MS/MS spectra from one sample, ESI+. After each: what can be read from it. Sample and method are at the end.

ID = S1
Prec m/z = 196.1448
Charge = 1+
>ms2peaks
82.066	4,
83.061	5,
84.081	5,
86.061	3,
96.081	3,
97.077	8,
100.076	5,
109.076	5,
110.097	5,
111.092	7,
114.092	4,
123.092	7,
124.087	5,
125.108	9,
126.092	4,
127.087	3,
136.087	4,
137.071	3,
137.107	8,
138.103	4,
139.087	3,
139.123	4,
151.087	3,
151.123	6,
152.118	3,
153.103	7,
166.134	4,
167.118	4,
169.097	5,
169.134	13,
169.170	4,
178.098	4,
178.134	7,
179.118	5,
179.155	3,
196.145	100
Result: Best ion formula, uncertain: C10H18N3O+. Elutes at 0.5 min.
Peaks:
- m/z 82.066 C5H8N+
- m/z 83.061 C4H7N2+
- m/z 84.081 C5H10N+
- m/z 86.061 C4H8NO+
- m/z 96.081 C6H10N+
- m/z 97.077 C5H9N2+
- m/z 100.076 C5H10NO+
- m/z 109.076 C6H9N2+
- m/z 110.097 C7H12N+
- m/z 111.092 C6H11N2+
- m/z 114.092 C6H12NO+
- m/z 123.092 C7H11N2+
- m/z 124.087 C6H10N3+
- m/z 125.108 C7H13N2+
- m/z 126.092 C7H12NO+
- m/z 127.087 C6H11N2O+
- m/z 136.087 C7H10N3+
- m/z 137.071 C7H9N2O+
- m/z 137.107 C8H13N2+
- m/z 138.103 C7H12N3+
- m/z 139.087 C7H11N2O+
- m/z 139.123 C8H15N2+
- m/z 151.087 C8H11N2O+
- m/z 151.123 C9H15N2+
- m/z 152.118 C8H14N3+
- m/z 153.103 C8H13N2O+
- m/z 166.134 C9H16N3+
- m/z 167.118 C9H15N2O+
- m/z 169.134 C9H17N2O+
- m/z 178.134 C10H16N3+
- m/z 179.118 C10H15N2O+
- m/z 196.145 precursor

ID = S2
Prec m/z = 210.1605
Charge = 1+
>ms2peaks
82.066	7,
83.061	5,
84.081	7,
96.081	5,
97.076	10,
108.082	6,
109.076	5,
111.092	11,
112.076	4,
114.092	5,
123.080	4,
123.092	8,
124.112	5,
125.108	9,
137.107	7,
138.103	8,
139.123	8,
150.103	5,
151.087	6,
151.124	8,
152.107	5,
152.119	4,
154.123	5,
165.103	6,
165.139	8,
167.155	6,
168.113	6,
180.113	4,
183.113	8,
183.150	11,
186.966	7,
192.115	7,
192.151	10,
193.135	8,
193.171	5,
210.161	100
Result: Best ion formula, uncertain: C11H20N3O+. This ion alone may not settle the call. Elutes at 0.5 min.
Peaks:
- m/z 82.066 C5H8N+
- m/z 83.061 C4H7N2+
- m/z 84.081 C5H10N+
- m/z 96.081 C6H10N+
- m/z 97.076 C5H9N2+
- m/z 108.082 C7H10N+
- m/z 109.076 C6H9N2+
- m/z 111.092 C6H11N2+
- m/z 112.076 C6H10NO+
- m/z 114.092 C6H12NO+
- m/z 123.080 C8H11O+
- m/z 123.092 C7H11N2+
- m/z 124.112 C8H14N+
- m/z 125.108 C7H13N2+
- m/z 137.107 C8H13N2+
- m/z 138.103 C7H12N3+
- m/z 139.123 C8H15N2+
- m/z 150.103 C8H12N3+
- m/z 151.087 C8H11N2O+
- m/z 151.124 C9H15N2+
- m/z 152.107 C9H14NO+
- m/z 152.119 C8H14N3+
- m/z 154.123 C9H16NO+
- m/z 165.103 C9H13N2O+
- m/z 165.139 C10H17N2+
- m/z 167.155 C10H19N2+
- m/z 168.113 C8H14N3O+
- m/z 183.150 C10H19N2O+
- m/z 192.151 C11H18N3+
- m/z 193.135 C11H17N2O+
- m/z 210.161 precursor

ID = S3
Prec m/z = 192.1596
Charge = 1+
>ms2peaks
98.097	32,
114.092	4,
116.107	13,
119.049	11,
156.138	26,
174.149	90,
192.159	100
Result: [M+H]+ of Triisopropanolamine (C9H21NO3); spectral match. OC(C)CN(CC(C)O)CC(C)O. Elutes at 0.9 min.
Peaks:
- m/z 98.097 C6H12N+
- m/z 114.092 C6H12NO+
- m/z 116.107 C6H14NO+
- m/z 156.138 C9H18NO+
- m/z 174.149 C9H20NO2+
- m/z 192.159 precursor

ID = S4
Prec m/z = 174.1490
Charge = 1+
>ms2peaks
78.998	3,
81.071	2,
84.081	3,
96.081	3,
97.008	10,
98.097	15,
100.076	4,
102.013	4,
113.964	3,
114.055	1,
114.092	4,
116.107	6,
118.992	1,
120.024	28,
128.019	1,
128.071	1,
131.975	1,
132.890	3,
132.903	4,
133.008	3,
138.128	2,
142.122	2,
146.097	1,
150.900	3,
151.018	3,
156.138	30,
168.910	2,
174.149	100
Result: Composition C9H20NO2+; not identified further. Elutes at 0.9 min.
Peaks:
- m/z 81.071 C6H9+
- m/z 84.081 C5H10N+
- m/z 96.081 C6H10N+
- m/z 98.097 C6H12N+
- m/z 100.076 C5H10NO+
- m/z 114.092 C6H12NO+
- m/z 116.107 C6H14NO+
- m/z 138.128 C9H16N+
- m/z 142.122 C8H16NO+
- m/z 156.138 C9H18NO+
- m/z 174.149 precursor
Structure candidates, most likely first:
- Triisopropanolamine, CC(O)CN(CC(C)O)CC(C)O as [M+H-H2O]+: 0.29
- 1-(2,6-dimethylmorpholin-4-yl)propan-2-ol, CC(O)CN1CC(C)OC(C)C1 as [M+H]+: 0.05
- none of these: 0.66

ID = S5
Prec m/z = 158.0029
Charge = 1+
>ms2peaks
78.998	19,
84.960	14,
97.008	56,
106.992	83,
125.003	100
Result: Unknown. Elutes at 1.0 min.

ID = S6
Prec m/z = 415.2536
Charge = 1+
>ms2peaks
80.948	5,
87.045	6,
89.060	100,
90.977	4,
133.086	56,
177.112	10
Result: Composition C18H39O10+; not identified further. Class: Organooxygen compounds. Elutes at 4.2 min.
Peaks:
- m/z 87.045 C4H7O2+
- m/z 89.060 C4H9O2+
- m/z 133.086 C6H13O3+
- m/z 177.112 C8H17O4+

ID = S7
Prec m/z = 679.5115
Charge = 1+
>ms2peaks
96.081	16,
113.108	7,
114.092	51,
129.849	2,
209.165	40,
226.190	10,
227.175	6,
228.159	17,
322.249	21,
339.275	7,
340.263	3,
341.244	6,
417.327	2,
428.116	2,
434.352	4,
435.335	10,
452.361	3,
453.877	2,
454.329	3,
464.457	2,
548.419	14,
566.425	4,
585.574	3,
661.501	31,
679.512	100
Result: Composition C36H67N6O6+; not identified further. Class: Lactams. Elutes at 5.3 min.
Peaks:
- m/z 96.081 C6H10N+
- m/z 113.108 C6H13N2+
- m/z 114.092 C6H12NO+
- m/z 209.165 C12H21N2O+
- m/z 227.175 C12H23N2O2+
- m/z 341.244 C18H33N2O4+
- m/z 435.335 C24H43N4O3+
- m/z 452.361 C24H46N5O3+
- m/z 454.329 C24H44N3O5+
- m/z 548.419 C30H54N5O4+
- m/z 661.501 C36H65N6O5+
- m/z 679.512 precursor

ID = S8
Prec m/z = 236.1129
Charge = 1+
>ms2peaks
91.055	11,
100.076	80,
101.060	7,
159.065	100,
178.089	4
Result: Composition C9H18NO6+; not identified further. Elutes at 5.5 min.
Peaks:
- m/z 91.055 C7H7+
- m/z 101.060 C5H9O2+
- m/z 159.065 C7H11O4+

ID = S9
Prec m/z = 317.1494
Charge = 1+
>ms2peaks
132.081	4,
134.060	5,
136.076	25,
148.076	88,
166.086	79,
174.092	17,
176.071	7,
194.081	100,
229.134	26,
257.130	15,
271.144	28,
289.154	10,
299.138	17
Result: Composition C17H21N2O4+; not identified further. Elutes at 5.9 min.
Peaks:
- m/z 132.081 C9H10N+
- m/z 134.060 C8H8NO+
- m/z 136.076 C8H10NO+
- m/z 148.076 C9H10NO+
- m/z 166.086 C9H12NO2+
- m/z 174.092 C11H12NO+
- m/z 176.071 C10H10NO2+
- m/z 194.081 C10H12NO3+
- m/z 229.134 C14H17N2O+
- m/z 257.130 C15H17N2O2+
- m/z 271.144 C16H19N2O2+

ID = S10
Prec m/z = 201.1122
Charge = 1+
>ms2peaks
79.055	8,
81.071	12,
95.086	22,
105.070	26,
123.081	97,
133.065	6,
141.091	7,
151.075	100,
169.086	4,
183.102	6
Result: Likely formula C10H16O4 ([M+H]+, ion C10H17O4+). Elutes at 6.0 min.
Peaks:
- m/z 79.055 C6H7+
- m/z 81.071 C6H9+
- m/z 95.086 C7H11+
- m/z 105.070 C8H9+
- m/z 123.081 C8H11O+
- m/z 133.065 C9H9O+
- m/z 141.091 C8H13O2+
- m/z 151.075 C9H11O2+
- m/z 169.086 C9H13O3+
- m/z 183.102 C10H15O3+
Structure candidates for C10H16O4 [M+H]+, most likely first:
- COC(=O)C1C(CC=O)CC(O)C1C: 0.13
- COC(=O)C1CC2CCC1C(O)C2O: 0.05
- 2-(4-methoxycarbonylcyclohexyl)acetic acid, COC(=O)C1CCC(CC(=O)O)CC1: 0.04
- methyl 5-(5-oxooxolan-2-yl)pentanoate, COC(=O)CCCCC1CCC(=O)O1: 0.03
- none of these: 0.75

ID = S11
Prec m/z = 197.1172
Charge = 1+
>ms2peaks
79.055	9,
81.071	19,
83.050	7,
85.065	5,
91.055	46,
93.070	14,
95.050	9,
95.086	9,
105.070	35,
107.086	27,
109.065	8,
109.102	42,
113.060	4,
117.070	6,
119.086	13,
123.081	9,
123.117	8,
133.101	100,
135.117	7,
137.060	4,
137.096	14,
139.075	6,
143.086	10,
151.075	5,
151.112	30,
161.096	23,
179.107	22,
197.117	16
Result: Composition C11H17O3+; not identified further. Elutes at 6.1 min.
Peaks:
- m/z 79.055 C6H7+
- m/z 81.071 C6H9+
- m/z 83.050 C5H7O+
- m/z 85.065 C5H9O+
- m/z 91.055 C7H7+
- m/z 93.070 C7H9+
- m/z 95.050 C6H7O+
- m/z 95.086 C7H11+
- m/z 105.070 C8H9+
- m/z 107.086 C8H11+
- m/z 109.065 C7H9O+
- m/z 109.102 C8H13+
- m/z 113.060 C6H9O2+
- m/z 117.070 C9H9+
- m/z 119.086 C9H11+
- m/z 123.081 C8H11O+
- m/z 123.117 C9H15+
- m/z 133.101 C10H13+
- m/z 135.117 C10H15+
- m/z 137.060 C8H9O2+
- m/z 137.096 C9H13O+
- m/z 139.075 C8H11O2+
- m/z 143.086 C11H11+
- m/z 151.075 C9H11O2+
- m/z 151.112 C10H15O+
- m/z 161.096 C11H13O+
- m/z 179.107 C11H15O2+
- m/z 197.117 precursor
Structure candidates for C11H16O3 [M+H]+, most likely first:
- Loliolide, CC1(C)CC(O)CC2(C)OC(=O)C=C12: 0.27
- 1-oxacyclododec-9-ene-2,12-dione, O=C1CC=CCCCCCCC(=O)O1: 0.04
- none of these: 0.69

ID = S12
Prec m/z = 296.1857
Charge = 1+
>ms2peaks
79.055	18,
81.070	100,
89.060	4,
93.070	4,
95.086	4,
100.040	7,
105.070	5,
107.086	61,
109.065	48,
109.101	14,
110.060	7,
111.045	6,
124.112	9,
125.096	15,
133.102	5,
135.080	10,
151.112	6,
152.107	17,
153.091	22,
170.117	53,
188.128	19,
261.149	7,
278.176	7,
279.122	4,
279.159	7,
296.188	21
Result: Composition C16H26NO4+; not identified further. Elutes at 6.4 min.
Peaks:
- m/z 79.055 C6H7+
- m/z 81.070 C6H9+
- m/z 93.070 C7H9+
- m/z 95.086 C7H11+
- m/z 100.040 C4H6NO2+
- m/z 105.070 C8H9+
- m/z 107.086 C8H11+
- m/z 109.065 C7H9O+
- m/z 109.101 C8H13+
- m/z 110.060 C6H8NO+
- m/z 111.045 C6H7O2+
- m/z 124.112 C8H14N+
- m/z 125.096 C8H13O+
- m/z 133.102 C10H13+
- m/z 135.080 C9H11O+
- m/z 151.112 C10H15O+
- m/z 152.107 C9H14NO+
- m/z 153.091 C9H13O2+
- m/z 170.117 C9H16NO2+
- m/z 188.128 C9H18NO3+
- m/z 261.149 C16H21O3+
- m/z 278.176 C16H24NO3+
- m/z 279.159 C16H23O4+
- m/z 296.188 precursor

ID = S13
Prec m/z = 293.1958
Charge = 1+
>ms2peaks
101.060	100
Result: Likely formula C14H28O6 ([M+H]+, ion C14H29O6+). Elutes at 6.5 min.
Peaks:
- m/z 101.060 C5H9O2+
Structure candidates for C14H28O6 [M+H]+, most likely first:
- CCC(=O)OCCOCCOCCOCCOC(C)C (in silico): 0.05
- CC(=O)OCC(C)OCC(C)OCC(C)OCC(C)O (in silico): 0.04
- CC(=O)OC(C)COC(C)COC(C)COC(C)CO (in silico): 0.03
- none of these: 0.88

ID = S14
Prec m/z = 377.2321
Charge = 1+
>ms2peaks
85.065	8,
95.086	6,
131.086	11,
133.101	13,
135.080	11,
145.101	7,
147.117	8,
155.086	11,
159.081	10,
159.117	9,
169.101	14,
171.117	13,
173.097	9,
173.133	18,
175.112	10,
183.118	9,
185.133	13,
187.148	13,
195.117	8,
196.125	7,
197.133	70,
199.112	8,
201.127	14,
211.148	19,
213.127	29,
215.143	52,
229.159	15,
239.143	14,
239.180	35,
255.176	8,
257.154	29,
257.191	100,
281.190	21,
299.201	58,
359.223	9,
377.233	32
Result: Composition C22H33O5+; not identified further. Elutes at 6.6 min.
Peaks:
- m/z 85.065 C5H9O+
- m/z 95.086 C7H11+
- m/z 131.086 C10H11+
- m/z 133.101 C10H13+
- m/z 135.080 C9H11O+
- m/z 145.101 C11H13+
- m/z 147.117 C11H15+
- m/z 155.086 C12H11+
- m/z 159.081 C11H11O+
- m/z 159.117 C12H15+
- m/z 169.101 C13H13+
- m/z 171.117 C13H15+
- m/z 173.097 C12H13O+
- m/z 173.133 C13H17+
- m/z 175.112 C12H15O+
- m/z 183.118 C14H15+
- m/z 185.133 C14H17+
- m/z 187.148 C14H19+
- m/z 195.117 C15H15+
- m/z 197.133 C15H17+
- m/z 199.112 C14H15O+
- m/z 201.127 C14H17O+
- m/z 211.148 C16H19+
- m/z 213.127 C15H17O+
- m/z 215.143 C15H19O+
- m/z 229.159 C16H21O+
- m/z 239.180 C18H23+
- m/z 255.176 C18H23O+
- m/z 257.154 C17H21O2+
- m/z 257.191 C18H25O+
- m/z 281.190 C20H25O+
- m/z 299.201 C20H27O2+
- m/z 359.223 C22H31O4+
- m/z 377.233 precursor

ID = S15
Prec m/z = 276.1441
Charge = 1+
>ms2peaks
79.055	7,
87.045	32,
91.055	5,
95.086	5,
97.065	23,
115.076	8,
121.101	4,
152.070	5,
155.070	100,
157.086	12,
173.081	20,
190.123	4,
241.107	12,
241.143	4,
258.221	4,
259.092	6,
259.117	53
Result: Likely formula C12H18O6 ([M+NH4]+, ion C12H22NO6+). Elutes at 6.9 min.
Peaks:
- m/z 79.055 C6H7+
- m/z 87.045 C4H7O2+
- m/z 91.055 C7H7+
- m/z 95.086 C7H11+
- m/z 97.065 C6H9O+
- m/z 115.076 C6H11O2+
- m/z 155.070 C8H11O3+
- m/z 157.086 C8H13O3+
- m/z 173.081 C8H13O4+
- m/z 241.107 C12H17O5+
Structure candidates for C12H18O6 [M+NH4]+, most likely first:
- 4,8,12-trimethyl-1,5,9-trioxacyclododecane-2,6,10-trione, CC1CC(=O)OC(C)CC(=O)OC(C)CC(=O)O1: 0.48
- 3,8,12-trimethyl-1,5,9-trioxacyclododecane-2,6,10-trione, CC1CC(=O)OCC(C)C(=O)OC(C)CC(=O)O1: 0.06
- 3-(3-but-3-enoyloxybutanoyloxy)butanoic acid, C=CCC(=O)OC(C)CC(=O)OC(C)CC(=O)O: 0.03
- none of these: 0.43

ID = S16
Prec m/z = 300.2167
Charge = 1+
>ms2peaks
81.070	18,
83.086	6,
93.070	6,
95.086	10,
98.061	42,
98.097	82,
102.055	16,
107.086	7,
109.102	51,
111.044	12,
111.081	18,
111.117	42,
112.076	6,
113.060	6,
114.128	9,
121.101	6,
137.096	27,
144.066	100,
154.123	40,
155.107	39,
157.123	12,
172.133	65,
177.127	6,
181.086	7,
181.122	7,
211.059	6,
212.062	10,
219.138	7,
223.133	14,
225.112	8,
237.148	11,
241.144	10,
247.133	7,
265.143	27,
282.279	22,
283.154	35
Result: Composition C16H30NO4+; not identified further. Elutes at 7.0 min.
Peaks:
- m/z 81.070 C6H9+
- m/z 83.086 C6H11+
- m/z 93.070 C7H9+
- m/z 95.086 C7H11+
- m/z 98.061 C5H8NO+
- m/z 98.097 C6H12N+
- m/z 102.055 C4H8NO2+
- m/z 107.086 C8H11+
- m/z 109.102 C8H13+
- m/z 111.044 C6H7O2+
- m/z 111.081 C7H11O+
- m/z 111.117 C8H15+
- m/z 112.076 C6H10NO+
- m/z 113.060 C6H9O2+
- m/z 114.128 C7H16N+
- m/z 137.096 C9H13O+
- m/z 144.066 C6H10NO3+
- m/z 154.123 C9H16NO+
- m/z 155.107 C9H15O2+
- m/z 157.123 C9H17O2+
- m/z 172.133 C9H18NO2+
- m/z 181.122 C11H17O2+
- m/z 219.138 C14H19O2+
- m/z 223.133 C13H19O3+
- m/z 241.144 C13H21O4+

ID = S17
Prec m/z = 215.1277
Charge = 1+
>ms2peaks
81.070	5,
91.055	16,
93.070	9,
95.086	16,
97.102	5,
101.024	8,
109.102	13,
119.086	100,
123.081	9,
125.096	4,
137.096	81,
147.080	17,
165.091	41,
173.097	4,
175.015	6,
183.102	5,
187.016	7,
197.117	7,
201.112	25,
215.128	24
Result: Likely formula C11H18O4 ([M+H]+, ion C11H19O4+). Elutes at 7.0 min.
Peaks:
- m/z 81.070 C6H9+
- m/z 91.055 C7H7+
- m/z 93.070 C7H9+
- m/z 95.086 C7H11+
- m/z 97.102 C7H13+
- m/z 101.024 C4H5O3+
- m/z 109.102 C8H13+
- m/z 119.086 C9H11+
- m/z 123.081 C8H11O+
- m/z 125.096 C8H13O+
- m/z 137.096 C9H13O+
- m/z 147.080 C10H11O+
- m/z 165.091 C10H13O2+
- m/z 183.102 C10H15O3+
- m/z 197.117 C11H17O3+
- m/z 201.112 C10H17O4+
- m/z 215.128 precursor
Structure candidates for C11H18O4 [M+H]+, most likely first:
- 3-cyclohexyl-4-methoxy-4-oxobutanoic acid, COC(=O)C(CC(=O)O)C1CCCCC1: 0.08
- 2-(cyclohexylmethyl)-3-methoxy-3-oxopropanoic acid, COC(=O)C(CC1CCCCC1)C(=O)O: 0.04
- none of these: 0.88

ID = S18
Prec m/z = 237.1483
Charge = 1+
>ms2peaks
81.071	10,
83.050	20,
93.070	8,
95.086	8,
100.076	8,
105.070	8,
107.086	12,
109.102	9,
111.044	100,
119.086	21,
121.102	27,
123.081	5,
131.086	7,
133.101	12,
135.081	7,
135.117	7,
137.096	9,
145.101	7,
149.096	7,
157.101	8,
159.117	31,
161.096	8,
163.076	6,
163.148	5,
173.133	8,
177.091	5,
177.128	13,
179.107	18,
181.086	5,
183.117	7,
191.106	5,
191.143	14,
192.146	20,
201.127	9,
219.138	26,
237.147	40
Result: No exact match. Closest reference: 7-methylidene-10-oxo-4-propan-2-ylundec-5-enoic acid, C=C(C=CC(CCC(=O)O)C(C)C)CCC(C)=O ([M+H]+ 253.1798), shifted by -16.0313 (-CH4). That gives C14H20O3 ([M+H]+). Treat the relationship as a lead only. Elutes at 7.1 min.
Peaks:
- m/z 81.071 C6H9+
- m/z 93.070 C7H9+
- m/z 95.086 C7H11+
- m/z 105.070 C8H9+
- m/z 107.086 C8H11+
- m/z 109.102 C8H13+
- m/z 111.044 C6H7O2+
- m/z 119.086 C9H11+
- m/z 123.081 C8H11O+
- m/z 131.086 C10H11+
- m/z 133.101 C10H13+
- m/z 135.117 C10H15+
- m/z 137.096 C9H13O+
- m/z 157.101 C12H13+
- m/z 159.117 C12H15+
- m/z 161.096 C11H13O+
- m/z 163.076 C10H11O2+
- m/z 173.133 C13H17+
- m/z 177.128 C12H17O+
- m/z 179.107 C11H15O2+
- m/z 183.117 C14H15+
- m/z 201.127 C14H17O+
- m/z 219.138 C14H19O2+
- m/z 237.147 precursor

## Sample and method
Source given for the study: environmental samples
Acquired on: Q Exactive
Preparation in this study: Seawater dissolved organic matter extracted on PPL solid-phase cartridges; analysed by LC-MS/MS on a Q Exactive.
Setting: coastal survey (MBHUI)
Material: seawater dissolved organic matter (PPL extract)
Extract: PPL solid phase extraction
Title: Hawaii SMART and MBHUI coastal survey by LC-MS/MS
